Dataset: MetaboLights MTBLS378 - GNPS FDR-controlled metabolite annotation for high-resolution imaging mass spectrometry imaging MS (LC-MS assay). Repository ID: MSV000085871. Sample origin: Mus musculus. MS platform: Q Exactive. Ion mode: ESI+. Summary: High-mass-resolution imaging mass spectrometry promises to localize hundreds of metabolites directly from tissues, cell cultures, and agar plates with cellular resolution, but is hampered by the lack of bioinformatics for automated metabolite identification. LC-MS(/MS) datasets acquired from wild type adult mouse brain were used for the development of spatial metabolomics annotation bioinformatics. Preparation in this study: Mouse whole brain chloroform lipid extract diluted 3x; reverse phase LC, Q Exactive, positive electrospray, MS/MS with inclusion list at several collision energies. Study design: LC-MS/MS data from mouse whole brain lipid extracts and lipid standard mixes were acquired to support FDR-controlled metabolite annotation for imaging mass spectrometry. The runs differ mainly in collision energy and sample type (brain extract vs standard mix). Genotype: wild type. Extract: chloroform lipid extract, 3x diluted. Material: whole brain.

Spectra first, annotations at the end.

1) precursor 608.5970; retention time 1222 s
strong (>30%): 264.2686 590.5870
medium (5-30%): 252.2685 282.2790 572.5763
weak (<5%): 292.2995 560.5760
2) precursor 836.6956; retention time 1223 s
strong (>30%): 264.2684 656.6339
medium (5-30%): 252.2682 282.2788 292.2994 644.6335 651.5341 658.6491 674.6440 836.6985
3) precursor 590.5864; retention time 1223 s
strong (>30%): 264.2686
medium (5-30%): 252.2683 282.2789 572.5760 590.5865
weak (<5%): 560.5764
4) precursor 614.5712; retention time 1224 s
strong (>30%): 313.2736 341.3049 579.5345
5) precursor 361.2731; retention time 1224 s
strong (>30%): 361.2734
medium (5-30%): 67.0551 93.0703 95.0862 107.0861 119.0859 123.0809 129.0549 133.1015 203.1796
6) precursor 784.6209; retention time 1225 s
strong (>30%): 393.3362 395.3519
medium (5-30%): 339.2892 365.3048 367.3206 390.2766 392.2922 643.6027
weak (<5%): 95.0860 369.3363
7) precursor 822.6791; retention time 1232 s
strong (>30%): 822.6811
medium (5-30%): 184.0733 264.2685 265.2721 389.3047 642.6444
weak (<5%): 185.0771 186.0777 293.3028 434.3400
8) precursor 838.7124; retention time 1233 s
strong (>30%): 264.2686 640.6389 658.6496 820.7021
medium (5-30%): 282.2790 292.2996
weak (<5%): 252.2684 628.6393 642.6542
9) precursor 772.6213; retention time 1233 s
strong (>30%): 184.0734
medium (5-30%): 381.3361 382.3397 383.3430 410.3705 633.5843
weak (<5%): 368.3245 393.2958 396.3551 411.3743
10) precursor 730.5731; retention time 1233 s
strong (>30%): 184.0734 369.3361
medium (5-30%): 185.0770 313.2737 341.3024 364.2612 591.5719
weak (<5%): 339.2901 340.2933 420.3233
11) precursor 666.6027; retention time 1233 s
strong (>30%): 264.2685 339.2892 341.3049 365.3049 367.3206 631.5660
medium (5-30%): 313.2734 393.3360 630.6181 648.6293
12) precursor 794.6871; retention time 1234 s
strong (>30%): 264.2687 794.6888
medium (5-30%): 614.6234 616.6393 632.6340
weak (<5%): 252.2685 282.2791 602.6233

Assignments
1 (608.5970): Fragments are those of a ceramide. Mass fits Cer 18:1;O2/21:0, C39H77NO3, as [M+H]+.
Assigned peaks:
  590.5870 C39H76NO2+ (H2O lost)
  572.5763 C39H74NO+ (2 H2O lost)
  292.2995 C20H38N+
  282.2790 C18H36NO+
  264.2686 C18H34N+
  252.2685 C17H34N+
2 (836.6956): hexosylceramide; HexCer 18:1;O2/26:2; C50H93NO8; [M+H]+. Double-bond positions are not determined.
Assigned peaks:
  836.6985 C50H94NO8+ precursor
  674.6440 C44H84NO3+
  658.6491 C44H84NO2+
  656.6339 C44H82NO2+
  644.6335 C43H82NO2+
  292.2994 C20H38N+
  282.2788 C18H36NO+
  264.2684 C18H34N+
  252.2682 C17H34N+
3 (590.5864): Composition C39H76NO2+; not identified further. Class: Sphingolipids.
Assigned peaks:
  590.5865 C39H76NO2+ precursor
  572.5760 C39H74NO+ (H2O lost)
  282.2789 C18H36NO+
  264.2686 C18H34N+
  252.2683 C17H34N+
4 (614.5712): Head-group and chain ions give diacylglycerol: DG 16:0_18:0, C37H72O5, [M+NH4]+.
Assigned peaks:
  579.5345 C37H71O4+ (H2O + NH3 lost)
  341.3049 C21H41O3+
  313.2736 C19H37O3+
5 (361.2731): Composition C23H37O3+; not identified further. Possibly formed in the source.
Assigned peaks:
  361.2734 C23H37O3+ precursor
  203.1796 C15H23+
  133.1015 C10H13+
  129.0549 C6H9O3+
  123.0809 C8H11O+
  119.0859 C9H11+
  107.0861 C8H11+
  95.0862 C7H11+
  93.0703 C7H9+
  67.0551 C5H7+
6 (784.6209): C45H87NO7P+; most likely C45H86NO7P as [M+H]+. No structure assigned. Class: Glycerophospholipids.
Assigned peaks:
  643.6027 C43H79O3+
  395.3519 C25H47O3+
  393.3362 C25H45O3+
  392.2922 C20H43NO4P+
  390.2766 C20H41NO4P+
  367.3206 C23H43O3+
  365.3048 C23H41O3+
  339.2892 C21H39O3+
  95.0860 C7H11+
7 (822.6791): Level 3: HexCer 18:1;O2/25:2 | C49H91NO8 | [M+H]+.
Assigned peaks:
  822.6811 C49H92NO8+ precursor
  434.3400 C30H44NO+
  389.3047 C25H41O3+
  264.2685 C18H34N+
8 (838.7124): Head-group and chain ions give hexosylceramide: HexCer 18:1;O2/26:1, C50H95NO8, [M+H]+. Double-bond positions are not determined.
Assigned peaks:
  820.7021 C50H94NO7+ (H2O lost)
  658.6496 C44H84NO2+
  642.6542 C44H84NO+
  640.6389 C44H82NO+
  628.6393 C43H82NO+
  292.2996 C20H38N+
  282.2790 C18H36NO+
  264.2686 C18H34N+
  252.2684 C17H34N+
9 (772.6213): [M+H]+ of PC O-36:2, C44H86NO7P (rule-based lipid annotation).
Assigned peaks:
  633.5843 C41H77O4+
  381.3361 C24H45O3+
10 (730.5731): Composition C41H81NO7P+; not identified further. Class: Glycerophospholipids.
Assigned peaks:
  591.5719 C39H75O3+
  369.3361 C23H45O3+
  364.2612 C18H39NO4P+
  313.2737 C19H37O3+
11 (666.6027): Composition C41H80NO5+; not identified further. Class: Glycerolipids.
Assigned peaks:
  631.5660 C41H75O4+ (H2O + NH3 lost)
  393.3360 C25H45O3+
  367.3206 C23H43O3+
  365.3049 C23H41O3+
  341.3049 C21H41O3+
  339.2892 C21H39O3+
  313.2734 C19H37O3+
  264.2685 C18H34N+
12 (794.6871): C48H92NO7+; most likely C48H93NO8 as [M+H-H2O]+. No structure assigned. Class: Sphingolipids.
Assigned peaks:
  794.6888 C48H92NO7+ precursor
  632.6340 C42H82NO2+
  616.6393 C42H82NO+
  614.6234 C42H80NO+
  282.2791 C18H36NO+
  264.2687 C18H34N+
